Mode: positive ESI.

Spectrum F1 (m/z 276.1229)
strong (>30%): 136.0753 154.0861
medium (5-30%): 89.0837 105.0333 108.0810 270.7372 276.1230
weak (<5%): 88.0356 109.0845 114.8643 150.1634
Fragments: 154.0861 C8H12NO2+, 136.0753 C8H10NO+. C15H18NO4+; most likely C15H17NO4 as [M+H]+. No structure assigned. Class: Benzene and substituted derivatives. Retention 2.6 min.
Candidates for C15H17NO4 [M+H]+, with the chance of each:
3-benzoyloxy-8-azabicyclo[3.2.1]octane-2-carboxylic acid, O=C(OC1CC2CCC(N2)C1C(=O)O)c1ccccc1 (44%)
none of these (56%)

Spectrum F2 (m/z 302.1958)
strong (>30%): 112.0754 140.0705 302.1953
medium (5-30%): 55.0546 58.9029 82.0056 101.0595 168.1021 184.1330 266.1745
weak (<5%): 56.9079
Fragments: 266.1745 C15H24NO3+, 140.0705 C7H10NO2+, 112.0754 C6H10NO+. C15H28NO5+; most likely C15H27NO5 as [M+H]+. No structure assigned. Retention 2.6 min.

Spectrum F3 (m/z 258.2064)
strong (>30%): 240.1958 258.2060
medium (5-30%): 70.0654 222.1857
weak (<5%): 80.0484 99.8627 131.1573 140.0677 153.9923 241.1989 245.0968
Fragment formulas: 240.1958 C14H26NO2+, 222.1857 C14H24NO+, 70.0654 C4H8N+. C14H28NO3+; most likely C14H27NO3 as [M+H]+. No structure assigned. Retention 2.6 min.
Candidates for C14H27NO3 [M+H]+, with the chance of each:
CC1NC(CCCCCCCC(=O)O)CCC1O (21%)
none of these (79%)

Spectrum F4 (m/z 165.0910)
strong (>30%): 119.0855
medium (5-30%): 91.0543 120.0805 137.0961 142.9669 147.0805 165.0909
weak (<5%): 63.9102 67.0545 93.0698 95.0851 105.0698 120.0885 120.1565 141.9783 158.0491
Fragments: 147.0805 C10H11O+, 137.0961 C9H13O+, 119.0855 C9H11+, 91.0543 C7H7+. Formula only (level 4): ion C10H13O2+; adduct uncertain. Retention 2.7 min.

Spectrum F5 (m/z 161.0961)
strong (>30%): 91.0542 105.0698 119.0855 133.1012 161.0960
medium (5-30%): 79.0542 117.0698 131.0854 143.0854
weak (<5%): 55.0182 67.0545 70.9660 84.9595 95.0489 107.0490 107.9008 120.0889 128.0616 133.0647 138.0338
Main product ions: 143.0854 C11H11+, 133.1012 C10H13+, 119.0855 C9H11+, 117.0698 C9H9+, 105.0698 C8H9+, 91.0542 C7H7+. Ion formula C11H13O+; adduct and structure open. Retention 2.7 min.

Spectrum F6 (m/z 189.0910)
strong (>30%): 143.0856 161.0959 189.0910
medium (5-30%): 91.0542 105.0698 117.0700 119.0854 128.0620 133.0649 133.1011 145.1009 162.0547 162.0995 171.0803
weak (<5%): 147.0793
Peaks explained: 161.0959 C11H13O+, 143.0856 C11H11+, 133.1011 C10H13+, 91.0542 C7H7+. Ion formula C12H13O2+; adduct and structure open. Retention 2.7 min.
Candidates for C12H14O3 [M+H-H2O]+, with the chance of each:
7-(5-oxocyclopenten-1-yl)hept-5-ynoic acid, O=C(O)CCCC#CCC1=CCCC1=O (7%)
9-butylidene-8,10-dioxatricyclo[4.3.1.01,6]dec-4-en-7-one, CCCC=C1OC(=O)C23C=CCCC12O3 (3%)
none of these (90%)

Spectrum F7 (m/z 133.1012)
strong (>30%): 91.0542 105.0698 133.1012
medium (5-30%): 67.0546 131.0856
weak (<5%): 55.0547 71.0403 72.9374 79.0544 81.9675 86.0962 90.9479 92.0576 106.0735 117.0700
Assigned ions: 105.0698 C8H9+, 91.0542 C7H7+, 79.0544 C6H7+, 67.0546 C5H7+. Ion formula C10H13+; adduct and structure open. Retention 2.7 min.

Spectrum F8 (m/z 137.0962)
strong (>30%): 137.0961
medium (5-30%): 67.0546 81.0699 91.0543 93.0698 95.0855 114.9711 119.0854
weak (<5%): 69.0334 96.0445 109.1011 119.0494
Fragment formulas: 119.0854 C9H11+, 93.0698 C7H9+, 91.0543 C7H7+, 67.0546 C5H7+. Ion formula C9H13O+; adduct and structure open. Retention 2.7 min.

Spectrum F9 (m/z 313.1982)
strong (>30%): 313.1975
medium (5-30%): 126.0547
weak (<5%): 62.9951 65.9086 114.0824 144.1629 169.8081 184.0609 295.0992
Not annotated. Retention 2.7 min.

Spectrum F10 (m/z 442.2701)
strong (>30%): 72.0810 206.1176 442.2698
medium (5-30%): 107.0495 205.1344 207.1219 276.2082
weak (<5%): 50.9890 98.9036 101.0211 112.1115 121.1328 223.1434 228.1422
Fragments: 206.1176 C12H16NO2+, 205.1344 C12H17N2O+, 107.0495 C7H7O+, 72.0810 C4H10N+. C25H36N3O4+; most likely C25H35N3O4 as [M+H]+. No structure assigned. Class: Phenols. Retention 2.8 min.
Candidates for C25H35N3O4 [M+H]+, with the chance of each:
NCCCCN(CCCNC(=O)CCc1ccc(O)cc1)C(=O)CCc1ccc(O)cc1 (in silico) (17%)
O=C(CCc1ccc(O)cc1)NCCCCNCCCNC(=O)CCc1ccc(O)cc1 (in silico) (3%)
none of these (80%)

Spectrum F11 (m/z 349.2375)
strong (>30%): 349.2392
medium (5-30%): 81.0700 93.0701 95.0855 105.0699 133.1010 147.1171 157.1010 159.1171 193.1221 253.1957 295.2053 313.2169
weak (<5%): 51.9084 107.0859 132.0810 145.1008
C21H33O4+; most likely C21H32O4 as [M+H]+. No structure assigned. Class: Steroids and steroid derivatives. Retention 2.9 min.
Candidates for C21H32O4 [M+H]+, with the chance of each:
CC(=O)C1(O)CCC2C3CCC4CC(O)CCC4(C)C3C(=O)CC21C (39%)
17alpha,21-Dihydroxypregnenolone, CC12CCC(O)CC1=CCC1C2CCC2(C)C1CCC2(O)C(=O)CO (13%)
CC(=O)C1CCC2C3CCC4CC(O)C(O)CC4(C)C3C(=O)CC12C (9%)
16alpha,17alpha-dihydroxypregnenolone, CC(=O)C1(O)C(O)CC2C3CC=C4CC(O)CCC4(C)C3CCC21C (8%)
CC12CCC(O)CC1=C(O)CC1C2CCC2(C)C(C(=O)CO)CCC12 (8%)
none of these (23%)

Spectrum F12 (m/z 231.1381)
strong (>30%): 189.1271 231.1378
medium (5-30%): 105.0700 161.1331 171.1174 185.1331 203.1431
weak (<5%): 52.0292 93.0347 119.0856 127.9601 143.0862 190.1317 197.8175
Fragments: 189.1271 C13H17O+, 161.1331 C12H17+. Ion formula C15H19O2+; adduct and structure open. Retention 3.0 min.

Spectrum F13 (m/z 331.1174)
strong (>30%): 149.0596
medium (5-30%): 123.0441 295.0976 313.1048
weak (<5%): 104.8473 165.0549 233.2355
C18H19O6+; most likely C18H18O6 as [M+H]+. No structure assigned. Class: Furanoid lignans. Retention 3.0 min.
Candidates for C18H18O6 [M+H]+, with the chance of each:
3,4-bis[(3,4-dihydroxyphenyl)methyl]oxolan-2-one, O=C1OCC(Cc2ccc(O)c(O)c2)C1Cc1ccc(O)c(O)c1 (13%)
O=C1OCC(Cc2cc(O)cc(O)c2)C1Cc1cc(O)cc(O)c1 (in silico) (6%)
none of these (81%)

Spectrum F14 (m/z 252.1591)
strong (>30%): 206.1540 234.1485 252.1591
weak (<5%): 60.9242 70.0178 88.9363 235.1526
Peaks explained: 234.1485 C14H20NO2+, 206.1540 C13H20NO+. C14H22NO3+; most likely C14H21NO3 as [M+H]+. No structure assigned. Retention 3.0 min.
Candidates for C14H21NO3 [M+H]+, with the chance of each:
CC(C)CC(NCCc1ccc(O)cc1)C(=O)O (10%)
8-(5-hydroxy-6-methyl-2-pyridinyl)octanoic acid, Cc1nc(CCCCCCCC(=O)O)ccc1O (6%)
2-[(2-hydroxy-2-phenylethyl)amino]-4-methylpentanoic acid, CC(C)CC(NCC(O)c1ccccc1)C(=O)O (5%)
none of these (79%)

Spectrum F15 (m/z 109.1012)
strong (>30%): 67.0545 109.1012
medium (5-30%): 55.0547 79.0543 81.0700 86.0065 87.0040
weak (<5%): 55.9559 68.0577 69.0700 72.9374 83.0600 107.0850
Main product ions: 81.0700 C6H9+, 67.0545 C5H7+. Ion formula C8H13+; adduct and structure open. Retention 3.2 min.

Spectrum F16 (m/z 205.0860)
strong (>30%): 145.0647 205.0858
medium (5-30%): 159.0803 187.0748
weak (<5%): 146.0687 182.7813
Ion formula C12H13O3+; adduct and structure open. Retention 3.3 min.

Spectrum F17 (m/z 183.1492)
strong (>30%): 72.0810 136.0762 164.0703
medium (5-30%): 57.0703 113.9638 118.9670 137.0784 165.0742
Peaks explained: 72.0810 C4H10N+, 57.0703 C4H9+. Ion formula C10H19N2O+; adduct and structure open. Retention 3.3 min.

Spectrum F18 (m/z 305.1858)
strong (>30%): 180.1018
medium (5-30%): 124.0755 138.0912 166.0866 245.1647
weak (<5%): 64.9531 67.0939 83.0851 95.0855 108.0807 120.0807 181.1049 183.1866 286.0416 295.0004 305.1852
Fragment formulas: 180.1018 C10H14NO2+, 166.0866 C9H12NO2+, 138.0912 C8H12NO+. Ion formula C17H25N2O3+; adduct and structure open. Retention 3.4 min.

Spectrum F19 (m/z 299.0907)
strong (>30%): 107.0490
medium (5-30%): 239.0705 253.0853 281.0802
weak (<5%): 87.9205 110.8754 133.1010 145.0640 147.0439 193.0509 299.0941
Fragments: 253.0853 C16H13O3+, 239.0705 C15H11O3+, 107.0490 C7H7O+. Ion formula C17H15O5+; adduct and structure open. Retention 3.5 min.

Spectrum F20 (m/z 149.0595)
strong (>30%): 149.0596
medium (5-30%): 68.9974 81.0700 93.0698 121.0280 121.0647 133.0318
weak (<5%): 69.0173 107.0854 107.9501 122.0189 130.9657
Fragments: 121.0647 C8H9O+, 121.0280 C7H5O2+, 93.0698 C7H9+, 68.9974 C3HO2+. Ion formula C9H9O2+; adduct and structure open. Retention 3.6 min.

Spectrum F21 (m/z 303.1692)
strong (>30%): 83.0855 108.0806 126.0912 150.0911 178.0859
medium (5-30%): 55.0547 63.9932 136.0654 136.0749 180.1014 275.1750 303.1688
Peaks explained: 178.0859 C10H12NO2+, 150.0911 C9H12NO+, 126.0912 C7H12NO+, 83.0855 C6H11+. Ion formula C17H23N2O3+; adduct and structure open. Retention 3.7 min.

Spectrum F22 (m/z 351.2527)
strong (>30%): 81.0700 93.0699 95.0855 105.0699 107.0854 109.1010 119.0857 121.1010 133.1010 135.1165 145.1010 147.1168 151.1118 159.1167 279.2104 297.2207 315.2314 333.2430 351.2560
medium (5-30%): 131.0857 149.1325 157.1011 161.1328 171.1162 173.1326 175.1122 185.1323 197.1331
Fragments: 333.2430 C21H33O3+, 315.2314 C21H31O2+, 297.2207 C21H29O+, 147.1168 C11H15+, 133.1010 C10H13+, 107.0854 C8H11+. C21H35O4+; most likely C21H34O4 as [M+H]+. No structure assigned. Class: Steroids and steroid derivatives. Retention 4.0 min.
Candidates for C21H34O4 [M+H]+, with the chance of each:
3alpha,20alpha,21-Trihydroxy-5beta-pregnane-11-one, CC12CC(=O)C3C(CCC4CC(O)CCC43C)C1CCC2C(O)CO (30%)
Pregnanetriolone, CC(O)C1(O)CCC2C3CCC4CC(O)CCC4(C)C3C(=O)CC21C (7%)
none of these (63%)

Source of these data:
Organism: Rattus norvegicus
MS platform: Q Exactive
Study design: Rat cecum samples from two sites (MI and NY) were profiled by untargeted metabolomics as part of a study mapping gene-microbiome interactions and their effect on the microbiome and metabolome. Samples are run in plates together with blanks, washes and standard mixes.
This injection: material: cecum; method: C18 reverse phase, positive mode, Q Exactive; setting: site MI; extract: 50% MeOH
Title: CMI - SEED - Cecum Metabolomics
Repository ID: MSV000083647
